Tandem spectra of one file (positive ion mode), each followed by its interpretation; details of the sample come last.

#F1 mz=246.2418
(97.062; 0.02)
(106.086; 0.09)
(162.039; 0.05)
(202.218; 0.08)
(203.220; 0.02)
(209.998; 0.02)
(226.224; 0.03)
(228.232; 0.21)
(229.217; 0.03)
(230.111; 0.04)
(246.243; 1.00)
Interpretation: Composition C14H32NO2+; not identified further. tR 4.3 min.
Peaks: 246.243 C14H32NO2+ (precursor); 229.217 C14H29O2+ (loss of NH3); 228.232 C14H30NO+ (loss of H2O); 202.218 C12H28NO+ (loss of C2H4O)

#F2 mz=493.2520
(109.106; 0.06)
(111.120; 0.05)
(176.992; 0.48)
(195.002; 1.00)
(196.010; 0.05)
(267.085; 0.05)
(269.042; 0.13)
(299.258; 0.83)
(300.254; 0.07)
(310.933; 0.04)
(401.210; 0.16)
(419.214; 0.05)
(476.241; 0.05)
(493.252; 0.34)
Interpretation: [M+Na]+ of LPG 15:0, C21H43O9P. tR 5.7 min.
Peaks: 493.252 C21H43NaO9P+ (precursor); 419.214 C18H37NaO7P+ (loss of C3H6O2); 299.258 C18H35O3+ (loss of C3H8NaO6P); 195.002 C3H9NaO6P+; 176.992 C3H7NaO5P+

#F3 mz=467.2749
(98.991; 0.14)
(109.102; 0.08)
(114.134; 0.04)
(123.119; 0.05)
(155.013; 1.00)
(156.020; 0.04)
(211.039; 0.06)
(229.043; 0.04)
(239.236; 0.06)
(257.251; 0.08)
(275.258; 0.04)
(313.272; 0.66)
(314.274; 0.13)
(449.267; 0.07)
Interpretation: Composition C22H44O8P+; not identified further. Class: Glycerophospholipids. tR 6.1 min.
Peaks: 449.267 C22H42O7P+ (loss of H2O); 313.272 C19H37O3+ (loss of C3H7O5P); 275.258 C16H35O3+ (loss of C6H9O5P); 239.236 C16H31O+; 109.102 C8H13+

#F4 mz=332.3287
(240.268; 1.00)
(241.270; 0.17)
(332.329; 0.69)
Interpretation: [M]+ of C23H42N: Benzyl-dimethyl-tetradecylammonium, CCCCCCCCCCCCCC[N+](C)(C)Cc1ccccc1, or an isomer much like it. Class: Benzene and substituted derivatives. tR 6.5 min.
Candidates for C23H42N [M]+, with the chance of each: Benzyl-dimethyl-tetradecylammonium, CCCCCCCCCCCCCC[N+](C)(C)Cc1ccccc1 97%; not listed 3%
Peaks: 332.329 C23H42N+ (precursor); 240.268 C16H34N+ (loss of C7H8)

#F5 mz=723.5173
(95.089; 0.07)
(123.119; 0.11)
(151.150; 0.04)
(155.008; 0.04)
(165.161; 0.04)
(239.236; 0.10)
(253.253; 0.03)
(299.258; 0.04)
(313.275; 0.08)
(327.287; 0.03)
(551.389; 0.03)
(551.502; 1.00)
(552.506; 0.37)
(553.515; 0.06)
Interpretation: Likely formula C38H75O10P ([M+H]+, ion C38H76O10P+). Class: Glycerophospholipids. tR 6.9 min.
Peaks: 551.502 C35H67O4+ (loss of C3H9O6P); 313.275 C19H37O3+; 239.236 C16H31O+; 151.150 C11H19+

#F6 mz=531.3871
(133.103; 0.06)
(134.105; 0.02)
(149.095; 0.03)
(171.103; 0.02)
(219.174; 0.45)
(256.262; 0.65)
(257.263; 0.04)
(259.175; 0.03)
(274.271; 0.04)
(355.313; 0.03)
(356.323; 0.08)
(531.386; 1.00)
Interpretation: No annotation. tR 7.0 min.

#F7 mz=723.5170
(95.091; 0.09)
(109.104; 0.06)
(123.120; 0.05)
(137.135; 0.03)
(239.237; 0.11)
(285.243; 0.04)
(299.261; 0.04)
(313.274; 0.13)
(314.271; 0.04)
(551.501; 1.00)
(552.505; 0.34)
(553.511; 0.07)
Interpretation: Likely formula C38H75O10P ([M+H]+, ion C38H76O10P+). Class: Glycerophospholipids. tR 7.4 min.
Peaks: 313.274 C19H37O3+; 285.243 C17H33O3+; 239.237 C16H31O+

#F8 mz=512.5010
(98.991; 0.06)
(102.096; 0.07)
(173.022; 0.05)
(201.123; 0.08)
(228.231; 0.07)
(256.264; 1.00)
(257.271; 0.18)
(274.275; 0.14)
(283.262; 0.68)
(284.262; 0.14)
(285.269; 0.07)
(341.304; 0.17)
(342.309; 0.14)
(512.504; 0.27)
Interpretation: Composition C32H66NO3+; not identified further. tR 7.5 min.
Peaks: 512.504 C32H66NO3+ (precursor); 341.304 C21H41O3+ (loss of C11H25N); 283.262 C18H35O2+; 274.275 C16H36NO2+; 256.264 C16H34NO+; 228.231 C14H30NO+

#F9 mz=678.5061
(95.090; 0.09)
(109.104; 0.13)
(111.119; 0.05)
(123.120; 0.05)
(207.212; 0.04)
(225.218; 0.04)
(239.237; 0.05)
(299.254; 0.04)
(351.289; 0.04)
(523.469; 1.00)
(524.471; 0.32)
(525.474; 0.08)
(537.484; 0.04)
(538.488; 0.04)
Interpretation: Composition C36H73NO8P+; not identified further. tR 7.9 min.
Peaks: 239.237 C16H31O+; 207.212 C15H27+

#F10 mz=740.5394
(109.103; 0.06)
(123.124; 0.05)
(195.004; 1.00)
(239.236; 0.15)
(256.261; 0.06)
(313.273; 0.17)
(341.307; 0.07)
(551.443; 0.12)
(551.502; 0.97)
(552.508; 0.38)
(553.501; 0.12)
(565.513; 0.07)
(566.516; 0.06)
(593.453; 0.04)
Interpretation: phosphatidylglycerol (or its isomer BMP); PG 32:0; C38H75O10P; [M+NH4]+. tR 8.5 min.
Peaks: 593.453 C32H66O7P+ (loss of C6H13NO3); 566.516 C35H68NO4+ (loss of C3H11O6P); 551.502 C35H67O4+ (loss of C3H12NO6P); 551.443 C30H64O6P+ (loss of C8H15NO4); 341.307 C21H41O3+; 313.273 C19H37O3+; 239.236 C16H31O+

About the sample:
Source: Bacillus subtilis
MS platform: maXis
Study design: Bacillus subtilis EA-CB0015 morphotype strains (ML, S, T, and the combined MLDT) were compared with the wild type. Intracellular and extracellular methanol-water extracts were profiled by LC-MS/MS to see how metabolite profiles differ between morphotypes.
Run details: genotype: morphotype S; strain: EA-CB0015
Title: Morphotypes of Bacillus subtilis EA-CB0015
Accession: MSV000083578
